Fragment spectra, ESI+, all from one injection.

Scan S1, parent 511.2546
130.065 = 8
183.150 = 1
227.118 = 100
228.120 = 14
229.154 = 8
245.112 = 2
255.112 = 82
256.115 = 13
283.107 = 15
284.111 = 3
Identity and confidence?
Likely formula C27H34N4O6 ([M+H]+, ion C27H35N4O6+). Confidence 0.95. tR 6.5 min.
Annotated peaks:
- 283.107 C16H15N2O3+
- 255.112 C15H15N2O2+
- 229.154 C11H21N2O3+
- 227.118 C14H15N2O+
- 130.065 C9H8N+

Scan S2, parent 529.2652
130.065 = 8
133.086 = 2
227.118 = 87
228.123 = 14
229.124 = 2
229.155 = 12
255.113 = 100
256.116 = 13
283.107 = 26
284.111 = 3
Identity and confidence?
The ion is C27H37N4O7+. Another ion of the same compound would help confirm this. Confidence 0.91. tR 6.5 min.
Annotated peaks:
- 283.107 C16H15N2O3+
- 255.113 C15H15N2O2+
- 229.155 C11H21N2O3+
- 227.118 C14H15N2O+
- 130.065 C9H8N+

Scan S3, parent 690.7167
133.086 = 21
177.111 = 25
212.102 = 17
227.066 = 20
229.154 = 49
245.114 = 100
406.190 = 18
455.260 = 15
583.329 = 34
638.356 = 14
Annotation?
Unknown. tR 6.5 min.

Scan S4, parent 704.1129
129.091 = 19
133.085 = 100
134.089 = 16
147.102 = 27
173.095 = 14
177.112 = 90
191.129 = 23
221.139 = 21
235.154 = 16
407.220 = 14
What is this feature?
Formula C25H28BrF2N7O10 ([M+H]+), rings plus double bonds: 14. No structure assigned. tR 6.9 min.
Annotated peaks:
- 235.154 C11H23O5+
- 191.129 C10H15N4+
- 177.112 C8H17O4+
- 147.102 C7H15O3+
- 133.085 C6H13O3+
- 129.091 C7H13O2+

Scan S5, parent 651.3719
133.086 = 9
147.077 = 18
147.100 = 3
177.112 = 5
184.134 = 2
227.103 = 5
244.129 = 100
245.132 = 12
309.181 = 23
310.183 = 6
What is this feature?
The ion is C31H51N6O9+. Confidence 0.95. tR 6.9 min.
Annotated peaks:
- 309.181 C16H25N2O4+
- 244.129 C10H18N3O4+
- 227.103 C10H15N2O4+
- 147.077 C5H11N2O3+

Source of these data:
Organism or sample type: Cutibacterium acnes
Instrument: maXis
This injection: method: C18 reversed phase, maXis Q-TOF, ESI positive; material: culture XAD16 extract; treatment: monoculture; extract: methanol-water (4:1); setting: anaerobic; strain: KPA171202; medium: BHI with XAD16
Dataset: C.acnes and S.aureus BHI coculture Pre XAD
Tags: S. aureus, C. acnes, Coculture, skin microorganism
